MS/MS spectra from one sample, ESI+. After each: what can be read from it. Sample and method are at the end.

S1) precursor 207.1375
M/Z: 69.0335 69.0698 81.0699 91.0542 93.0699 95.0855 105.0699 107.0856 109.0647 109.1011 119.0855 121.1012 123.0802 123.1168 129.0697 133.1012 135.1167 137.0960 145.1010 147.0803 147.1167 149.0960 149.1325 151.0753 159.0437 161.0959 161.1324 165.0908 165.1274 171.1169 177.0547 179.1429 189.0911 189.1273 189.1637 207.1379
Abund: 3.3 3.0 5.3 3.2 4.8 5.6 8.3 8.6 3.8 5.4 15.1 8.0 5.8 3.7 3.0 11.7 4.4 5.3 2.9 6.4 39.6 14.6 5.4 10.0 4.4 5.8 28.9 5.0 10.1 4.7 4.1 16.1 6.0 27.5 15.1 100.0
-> Ion formula C13H19O2+; adduct and structure open. Observed at 17.0 min.
Peak assignments: 69.0335 C4H5O+; 69.0698 C5H9+; 81.0699 C6H9+; 91.0542 C7H7+; 93.0699 C7H9+; 95.0855 C7H11+; 105.0699 C8H9+; 107.0856 C8H11+; 109.0647 C7H9O+ loss of C6H10O; 109.1011 C8H13+ loss of C5H6O2; 119.0855 C9H11+ loss of C4H8O2; 121.1012 C9H13+ loss of C4H6O2; 123.0802 C8H11O+ loss of C5H8O; 123.1168 C9H15+ loss of C4H4O2; 129.0697 C10H9+ loss of C3H10O2; 133.1012 C10H13+ loss of C3H6O2; 135.1167 C10H15+ loss of C3H4O2; 137.0960 C9H13O+ loss of C4H6O; 145.1010 C11H13+ loss of C2H6O2; 147.0803 C10H11O+ loss of C3H8O; 147.1167 C11H15+ loss of C2H4O2; 149.0960 C10H13O+ loss of C3H6O; 149.1325 C11H17+ loss of C2H2O2; 151.0753 C9H11O2+ loss of C4H8; 161.0959 C11H13O+ loss of C2H6O; 161.1324 C12H17+ loss of CH2O2; 165.0908 C10H13O2+ loss of C3H6; 165.1274 C11H17O+ loss of C2H2O; 171.1169 C13H15+ loss of 2 H2O; 179.1429 C12H19O+ loss of CO; 189.1273 C13H17O+ loss of H2O; 207.1379 C13H19O2+ (precursor)

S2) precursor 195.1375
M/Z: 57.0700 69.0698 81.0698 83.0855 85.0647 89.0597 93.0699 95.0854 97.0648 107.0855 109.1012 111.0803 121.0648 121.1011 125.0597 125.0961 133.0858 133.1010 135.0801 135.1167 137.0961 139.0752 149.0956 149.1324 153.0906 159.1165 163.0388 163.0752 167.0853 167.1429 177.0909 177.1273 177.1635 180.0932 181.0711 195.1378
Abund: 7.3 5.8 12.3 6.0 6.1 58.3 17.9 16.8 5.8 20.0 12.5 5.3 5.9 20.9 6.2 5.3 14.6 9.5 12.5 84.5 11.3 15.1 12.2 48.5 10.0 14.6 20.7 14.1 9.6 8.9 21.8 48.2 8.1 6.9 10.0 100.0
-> Ion C12H19O2+, likely [M+H]+ of C12H18O2; structure open. Observed at 17.1 min.
Peak assignments: 57.0700 C4H9+; 69.0698 C5H9+; 81.0698 C6H9+; 83.0855 C6H11+; 85.0647 C5H9O+; 93.0699 C7H9+; 95.0854 C7H11+; 97.0648 C6H9O+ loss of C6H10O; 107.0855 C8H11+ loss of C4H8O2; 109.1012 C8H13+ loss of C4H6O2; 111.0803 C7H11O+ loss of C5H8O; 121.0648 C8H9O+ loss of C4H10O; 121.1011 C9H13+ loss of C3H6O2; 125.0597 C7H9O2+ loss of C5H10; 125.0961 C8H13O+ loss of C4H6O; 133.1010 C10H13+ loss of C2H6O2; 135.0801 C9H11O+ loss of C3H8O; 135.1167 C10H15+ loss of C2H4O2; 137.0961 C9H13O+ loss of C3H6O; 139.0752 C8H11O2+ loss of C4H8; 149.0956 C10H13O+ loss of C2H6O; 149.1324 C11H17+ loss of CH2O2; 153.0906 C9H13O2+ loss of C3H6; 159.1165 C12H15+ loss of 2 H2O; 167.1429 C11H19O+ loss of CO; 177.1273 C12H17O+ loss of H2O; 195.1378 C12H19O2+ (precursor)

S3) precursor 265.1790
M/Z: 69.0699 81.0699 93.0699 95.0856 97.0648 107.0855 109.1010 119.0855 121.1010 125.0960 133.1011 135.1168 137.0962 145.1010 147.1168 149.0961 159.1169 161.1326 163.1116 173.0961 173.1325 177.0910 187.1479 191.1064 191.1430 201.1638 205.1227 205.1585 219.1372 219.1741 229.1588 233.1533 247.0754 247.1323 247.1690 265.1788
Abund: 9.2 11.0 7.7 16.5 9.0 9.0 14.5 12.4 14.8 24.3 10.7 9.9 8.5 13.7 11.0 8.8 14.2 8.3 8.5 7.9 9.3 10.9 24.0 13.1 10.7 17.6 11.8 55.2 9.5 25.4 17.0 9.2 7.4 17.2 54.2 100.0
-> Ion formula C16H25O3+; adduct and structure open. Observed at 17.1 min.
Peak assignments: 69.0699 C5H9+; 81.0699 C6H9+; 93.0699 C7H9+; 95.0856 C7H11+; 97.0648 C6H9O+; 107.0855 C8H11+; 109.1010 C8H13+; 119.0855 C9H11+; 121.1010 C9H13+; 125.0960 C8H13O+; 133.1011 C10H13+; 135.1168 C10H15+; 137.0962 C9H13O+; 145.1010 C11H13+; 147.1168 C11H15+; 149.0961 C10H13O+; 159.1169 C12H15+; 161.1326 C12H17+; 163.1116 C11H15O+; 173.1325 C13H17+ loss of C3H8O3; 177.0910 C11H13O2+ loss of C5H12O; 187.1479 C14H19+ loss of C2H6O3; 191.1064 C12H15O2+ loss of C4H10O; 191.1430 C13H19O+ loss of C3H6O2; 201.1638 C15H21+ loss of CH2O2 + H2O; 205.1227 C13H17O2+ loss of C3H8O; 205.1585 C14H21O+ loss of C2H4O2; 219.1372 C14H19O2+ loss of C2H6O; 219.1741 C15H23O+ loss of CH2O2; 229.1588 C16H21O+ loss of 2 H2O; 233.1533 C15H21O2+ loss of CH4O; 247.1690 C16H23O2+ loss of H2O; 265.1788 C16H25O3+ (precursor)

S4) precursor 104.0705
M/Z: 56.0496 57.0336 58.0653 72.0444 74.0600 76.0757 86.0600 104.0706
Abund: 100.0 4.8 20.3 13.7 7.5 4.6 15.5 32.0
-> Ion formula C4H10NO2+; adduct and structure open. Observed at 17.1 min.
Peak assignments: 56.0496 C3H6N+ loss of CH4O2; 57.0336 C3H5O+ loss of CH5NO; 58.0653 C3H8N+ loss of CH2O2; 72.0444 C3H6NO+ loss of CH4O; 74.0600 C3H8NO+ loss of CH2O; 76.0757 C3H10NO+ loss of CO; 86.0600 C4H8NO+ loss of H2O; 104.0706 C4H10NO2+ (precursor)

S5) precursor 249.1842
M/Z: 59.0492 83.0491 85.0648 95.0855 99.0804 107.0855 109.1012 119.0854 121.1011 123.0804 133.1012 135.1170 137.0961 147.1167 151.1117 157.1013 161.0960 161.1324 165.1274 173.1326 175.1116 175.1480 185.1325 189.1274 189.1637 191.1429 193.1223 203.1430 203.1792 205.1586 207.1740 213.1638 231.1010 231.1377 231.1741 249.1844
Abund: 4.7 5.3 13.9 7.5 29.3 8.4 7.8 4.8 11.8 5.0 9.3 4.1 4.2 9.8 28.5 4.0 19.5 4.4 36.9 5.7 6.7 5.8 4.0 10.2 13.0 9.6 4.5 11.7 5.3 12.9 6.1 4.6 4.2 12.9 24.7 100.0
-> Ion formula C16H25O2+; adduct and structure open. Observed at 16.9 min.
Peak assignments: 59.0492 C3H7O+; 83.0491 C5H7O+; 85.0648 C5H9O+; 95.0855 C7H11+; 99.0804 C6H11O+; 107.0855 C8H11+; 109.1012 C8H13+; 119.0854 C9H11+; 121.1011 C9H13+; 123.0804 C8H11O+; 133.1012 C10H13+; 135.1170 C10H15+; 137.0961 C9H13O+; 147.1167 C11H15+; 151.1117 C10H15O+ loss of C6H10O; 161.0960 C11H13O+ loss of C5H12O; 161.1324 C12H17+ loss of C4H8O2; 165.1274 C11H17O+ loss of C5H8O; 173.1326 C13H17+ loss of C3H8O2; 175.1116 C12H15O+ loss of C4H10O; 175.1480 C13H19+ loss of C3H6O2; 185.1325 C14H17+ loss of C2H8O2; 189.1274 C13H17O+ loss of C3H8O; 189.1637 C14H21+ loss of C2H4O2; 191.1429 C13H19O+ loss of C3H6O; 193.1223 C12H17O2+ loss of C4H8; 203.1430 C14H19O+ loss of C2H6O; 203.1792 C15H23+ loss of CH2O2; 205.1586 C14H21O+ loss of C2H4O; 207.1740 C14H23O+ loss of C2H2O; 213.1638 C16H21+ loss of 2 H2O; 231.1741 C16H23O+ loss of H2O; 249.1844 C16H25O2+ (precursor)

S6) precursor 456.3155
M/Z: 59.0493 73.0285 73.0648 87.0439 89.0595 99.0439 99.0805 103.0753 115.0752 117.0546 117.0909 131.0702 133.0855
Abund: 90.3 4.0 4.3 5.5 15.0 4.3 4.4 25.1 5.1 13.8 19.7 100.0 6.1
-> Ion C21H46NO9+, likely [M+NH4]+ of C21H42O9; structure open. Observed at 17.1 min.
Peak assignments: 59.0493 C3H7O+; 73.0285 C3H5O2+; 73.0648 C4H9O+; 87.0439 C4H7O2+; 89.0595 C4H9O2+; 99.0439 C5H7O2+; 99.0805 C6H11O+; 103.0753 C5H11O2+; 115.0752 C6H11O2+; 117.0546 C5H9O3+; 117.0909 C6H13O2+; 131.0702 C6H11O3+; 133.0855 C6H13O3+
Candidates for C21H42O9 [M+NH4]+, with the chance of each: CC(O)COC(C)COC(C)COC(C)COC(C)COC(C)COC(C)C(=O)O (in silico), p=0.15; CC(O)COC(C)COC(C)COC(C)COC(C)COC(C)COCCC(=O)O, p=0.05; something else, p=0.80

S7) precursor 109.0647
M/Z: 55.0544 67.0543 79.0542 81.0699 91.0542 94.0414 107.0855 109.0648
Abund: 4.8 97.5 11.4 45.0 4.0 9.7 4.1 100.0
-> Ion formula C7H9O+; adduct and structure open. Observed at 17.1 min.
Peak assignments: 55.0544 C4H7+ loss of C3H2O; 67.0543 C5H7+ loss of C2H2O; 79.0542 C6H7+ loss of CH2O; 81.0699 C6H9+ loss of CO; 91.0542 C7H7+ loss of H2O; 109.0648 C7H9O+ (precursor)

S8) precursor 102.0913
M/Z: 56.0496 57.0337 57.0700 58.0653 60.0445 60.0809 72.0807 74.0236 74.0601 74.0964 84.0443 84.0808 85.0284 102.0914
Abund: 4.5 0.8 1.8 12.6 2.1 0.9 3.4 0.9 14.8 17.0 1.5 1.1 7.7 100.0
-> Ion formula C5H12NO+; adduct and structure open. Observed at 17.0 min.
Peak assignments: 56.0496 C3H6N+ loss of C2H6O; 57.0337 C3H5O+ loss of C2H7N; 57.0700 C4H9+ loss of CH3NO; 58.0653 C3H8N+ loss of C2H4O; 60.0445 C2H6NO+ loss of C3H6; 60.0809 C3H10N+ loss of C2H2O; 72.0807 C4H10N+ loss of CH2O; 74.0601 C3H8NO+ loss of C2H4; 74.0964 C4H12N+ loss of CO; 84.0808 C5H10N+ loss of H2O; 102.0914 C5H12NO+ (precursor)

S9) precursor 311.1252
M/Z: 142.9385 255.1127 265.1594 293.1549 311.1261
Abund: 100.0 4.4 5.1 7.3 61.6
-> Unassigned. Observed at 17.0 min.

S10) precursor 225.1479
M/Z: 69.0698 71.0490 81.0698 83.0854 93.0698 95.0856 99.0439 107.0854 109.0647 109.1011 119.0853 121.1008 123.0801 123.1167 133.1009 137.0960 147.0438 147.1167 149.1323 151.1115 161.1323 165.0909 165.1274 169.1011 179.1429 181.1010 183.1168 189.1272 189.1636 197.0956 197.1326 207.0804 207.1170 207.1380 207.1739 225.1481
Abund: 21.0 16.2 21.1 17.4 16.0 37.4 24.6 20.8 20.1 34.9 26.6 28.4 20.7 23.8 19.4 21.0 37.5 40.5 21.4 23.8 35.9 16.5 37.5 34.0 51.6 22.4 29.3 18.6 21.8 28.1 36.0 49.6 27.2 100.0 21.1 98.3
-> Ion formula C13H21O3+; adduct and structure open. Observed at 17.1 min.
Peak assignments: 69.0698 C5H9+; 71.0490 C4H7O+; 81.0698 C6H9+; 83.0854 C6H11+; 93.0698 C7H9+; 95.0856 C7H11+; 99.0439 C5H7O2+; 107.0854 C8H11+; 109.0647 C7H9O+; 109.1011 C8H13+; 119.0853 C9H11+; 121.1008 C9H13+; 123.0801 C8H11O+; 123.1167 C9H15+; 133.1009 C10H13+ loss of C3H8O3; 137.0960 C9H13O+ loss of C4H8O2; 147.1167 C11H15+ loss of C2H6O3; 149.1323 C11H17+ loss of C2H4O3; 151.1115 C10H15O+ loss of C3H6O2; 161.1323 C12H17+ loss of CH2O2 + H2O; 165.0909 C10H13O2+ loss of C3H8O; 165.1274 C11H17O+ loss of C2H4O2; 179.1429 C12H19O+ loss of CH2O2; 189.1272 C13H17O+ loss of 2 H2O; 207.1380 C13H19O2+ loss of H2O; 225.1481 C13H21O3+ (precursor)
Candidates for C13H20O3 [M+H]+, with the chance of each: Methyl jasmonate, CCC=CCC1C(=O)CCC1CC(=O)OC, p=0.07; Cadopherone D, CCC(C)C1=C2C(=O)OCC2C(C)C(C)O1, p=0.06; Cadopherone A, CCC(C)C1=C2C(=O)OC(C)C(C)C2CO1, p=0.03; something else, p=0.84

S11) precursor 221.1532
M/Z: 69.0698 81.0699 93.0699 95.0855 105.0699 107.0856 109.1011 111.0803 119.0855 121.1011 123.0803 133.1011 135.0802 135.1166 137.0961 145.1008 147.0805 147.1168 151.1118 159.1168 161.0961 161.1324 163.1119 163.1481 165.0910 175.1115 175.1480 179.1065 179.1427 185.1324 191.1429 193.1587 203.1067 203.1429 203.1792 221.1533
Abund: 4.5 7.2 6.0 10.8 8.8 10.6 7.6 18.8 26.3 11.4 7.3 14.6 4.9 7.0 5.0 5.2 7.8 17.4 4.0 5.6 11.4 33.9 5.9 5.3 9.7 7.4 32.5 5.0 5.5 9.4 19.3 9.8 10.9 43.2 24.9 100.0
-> Ion formula C14H21O2+; adduct and structure open. Observed at 17.0 min.
Peak assignments: 69.0698 C5H9+; 81.0699 C6H9+; 93.0699 C7H9+; 95.0855 C7H11+; 105.0699 C8H9+; 107.0856 C8H11+; 109.1011 C8H13+; 111.0803 C7H11O+; 119.0855 C9H11+; 121.1011 C9H13+; 123.0803 C8H11O+ loss of C6H10O; 133.1011 C10H13+ loss of C4H8O2; 135.0802 C9H11O+ loss of C5H10O; 135.1166 C10H15+ loss of C4H6O2; 137.0961 C9H13O+ loss of C5H8O; 145.1008 C11H13+ loss of C3H8O2; 147.0805 C10H11O+ loss of C4H10O; 147.1168 C11H15+ loss of C3H6O2; 151.1118 C10H15O+ loss of C4H6O; 159.1168 C12H15+ loss of C2H6O2; 161.0961 C11H13O+ loss of C3H8O; 161.1324 C12H17+ loss of C2H4O2; 163.1119 C11H15O+ loss of C3H6O; 163.1481 C12H19+ loss of C2H2O2; 165.0910 C10H13O2+ loss of C4H8; 175.1115 C12H15O+ loss of C2H6O; 175.1480 C13H19+ loss of CH2O2; 179.1065 C11H15O2+ loss of C3H6; 179.1427 C12H19O+ loss of C2H2O; 185.1324 C14H17+ loss of 2 H2O; 191.1429 C13H19O+ loss of CH2O; 193.1587 C13H21O+ loss of CO; 203.1429 C14H19O+ loss of H2O; 221.1533 C14H21O2+ (precursor)

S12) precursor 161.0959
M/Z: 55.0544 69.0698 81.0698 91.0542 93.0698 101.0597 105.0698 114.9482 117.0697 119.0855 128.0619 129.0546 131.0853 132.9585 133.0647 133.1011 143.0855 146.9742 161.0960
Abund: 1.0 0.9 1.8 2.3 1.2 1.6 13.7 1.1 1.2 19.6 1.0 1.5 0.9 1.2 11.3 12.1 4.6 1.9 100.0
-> Ion formula C11H13O+; adduct and structure open. Observed at 17.0 min.
Peak assignments: 55.0544 C4H7+; 69.0698 C5H9+ loss of C6H4O; 81.0698 C6H9+ loss of C5H4O; 91.0542 C7H7+ loss of C4H6O; 93.0698 C7H9+ loss of C4H4O; 105.0698 C8H9+ loss of C3H4O; 117.0697 C9H9+ loss of C2H4O; 119.0855 C9H11+ loss of C2H2O; 131.0853 C10H11+ loss of CH2O; 133.0647 C9H9O+ loss of C2H4; 133.1011 C10H13+ loss of CO; 143.0855 C11H11+ loss of H2O; 161.0960 C11H13O+ (precursor)

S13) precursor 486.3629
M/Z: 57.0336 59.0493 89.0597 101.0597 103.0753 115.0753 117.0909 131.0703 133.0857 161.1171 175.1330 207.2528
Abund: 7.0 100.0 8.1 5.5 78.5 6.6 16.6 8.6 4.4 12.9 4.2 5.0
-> Ion C23H52NO9+, likely [M+NH4]+ of C23H48O9; structure open. Class: Organooxygen compounds. Observed at 17.1 min.
Peak assignments: 57.0336 C3H5O+; 59.0493 C3H7O+; 89.0597 C4H9O2+; 101.0597 C5H9O2+; 103.0753 C5H11O2+; 115.0753 C6H11O2+; 117.0909 C6H13O2+; 131.0703 C6H11O3+; 133.0857 C6H13O3+; 161.1171 C8H17O3+; 175.1330 C9H19O3+
Candidates for C23H48O9 [M+NH4]+, with the chance of each: CC(O)COC(C)COC(C)COC(C)COC(C)COC(C)COC(C)COCCO (in silico), p=0.09; CC(CO)OCC(C)OCC(C)OCC(C)OCC(C)OCC(C)OCC(C)OCCO (in silico), p=0.03; something else, p=0.88

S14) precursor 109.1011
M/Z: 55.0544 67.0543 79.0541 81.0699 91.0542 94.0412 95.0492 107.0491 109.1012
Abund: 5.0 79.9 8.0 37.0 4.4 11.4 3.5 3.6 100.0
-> Ion formula C8H13+; adduct and structure open. Possibly formed in the source. Observed at 17.0 min.
Peak assignments: 55.0544 C4H7+ loss of C4H6; 67.0543 C5H7+ loss of C3H6; 79.0541 C6H7+ loss of C2H6; 81.0699 C6H9+ loss of C2H4; 109.1012 C8H13+ (precursor)

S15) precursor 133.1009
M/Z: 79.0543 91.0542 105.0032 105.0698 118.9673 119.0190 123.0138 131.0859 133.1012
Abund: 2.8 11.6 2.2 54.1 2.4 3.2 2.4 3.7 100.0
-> Ion formula C10H13+; adduct and structure open. Observed at 17.0 min.
Peak assignments: 79.0543 C6H7+ loss of C4H6; 91.0542 C7H7+ loss of C3H6; 105.0698 C8H9+ loss of C2H4; 133.1012 C10H13+ (precursor)

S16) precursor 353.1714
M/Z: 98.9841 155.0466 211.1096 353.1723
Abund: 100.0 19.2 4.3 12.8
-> Ion formula C20H26NaO4+; adduct and structure open. Another ion of the same compound would help confirm this. Observed at 17.0 min.
Peak assignments: 155.0466 C9H8NaO+; 211.1096 C13H16NaO+; 353.1723 C20H26NaO4+ (precursor)

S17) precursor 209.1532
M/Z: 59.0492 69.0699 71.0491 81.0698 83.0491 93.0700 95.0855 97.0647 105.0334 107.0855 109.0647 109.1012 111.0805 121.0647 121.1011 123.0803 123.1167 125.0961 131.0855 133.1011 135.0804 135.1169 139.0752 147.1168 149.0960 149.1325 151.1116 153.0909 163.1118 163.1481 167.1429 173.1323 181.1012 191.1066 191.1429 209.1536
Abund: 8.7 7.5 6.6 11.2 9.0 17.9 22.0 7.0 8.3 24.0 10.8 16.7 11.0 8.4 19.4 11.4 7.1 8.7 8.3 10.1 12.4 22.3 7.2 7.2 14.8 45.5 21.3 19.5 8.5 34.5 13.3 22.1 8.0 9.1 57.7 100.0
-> Ion formula C13H21O2+; adduct and structure open. Observed at 17.0 min.
Peak assignments: 59.0492 C3H7O+; 69.0699 C5H9+; 71.0491 C4H7O+; 81.0698 C6H9+; 83.0491 C5H7O+; 93.0700 C7H9+; 95.0855 C7H11+; 97.0647 C6H9O+; 105.0334 C7H5O+; 107.0855 C8H11+; 109.0647 C7H9O+; 109.1012 C8H13+; 111.0805 C7H11O+ loss of C6H10O; 121.0647 C8H9O+ loss of C5H12O; 121.1011 C9H13+ loss of C4H8O2; 123.0803 C8H11O+ loss of C5H10O; 123.1167 C9H15+ loss of C4H6O2; 125.0961 C8H13O+ loss of C5H8O; 131.0855 C10H11+ loss of C3H10O2; 133.1011 C10H13+ loss of C3H8O2; 135.0804 C9H11O+ loss of C4H10O; 135.1169 C10H15+ loss of C3H6O2; 139.0752 C8H11O2+ loss of C5H10; 147.1168 C11H15+ loss of C2H6O2; 149.0960 C10H13O+ loss of C3H8O; 149.1325 C11H17+ loss of C2H4O2; 151.1116 C10H15O+ loss of C3H6O; 153.0909 C9H13O2+ loss of C4H8; 163.1118 C11H15O+ loss of C2H6O; 163.1481 C12H19+ loss of CH2O2; 167.1429 C11H19O+ loss of C2H2O; 173.1323 C13H17+ loss of 2 H2O; 191.1429 C13H19O+ loss of H2O; 209.1536 C13H21O2+ (precursor)

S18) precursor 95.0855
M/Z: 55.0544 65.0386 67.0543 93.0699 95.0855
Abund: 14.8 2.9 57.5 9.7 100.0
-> Ion formula C7H11+; adduct and structure open. Observed at 17.0 min.
Peak assignments: 55.0544 C4H7+ loss of C3H4; 65.0386 C5H5+ loss of C2H6; 67.0543 C5H7+ loss of C2H4; 95.0855 C7H11+ (precursor)

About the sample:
MS platform: Q Exactive HF
Preparation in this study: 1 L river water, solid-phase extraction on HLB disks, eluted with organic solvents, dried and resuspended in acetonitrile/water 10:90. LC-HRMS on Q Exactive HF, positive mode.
Material: river surface water
Setting: river, Luxembourg monitoring
Extract: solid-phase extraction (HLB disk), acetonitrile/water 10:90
Method: LC-HRMS Q Exactive HF, positive mode
Data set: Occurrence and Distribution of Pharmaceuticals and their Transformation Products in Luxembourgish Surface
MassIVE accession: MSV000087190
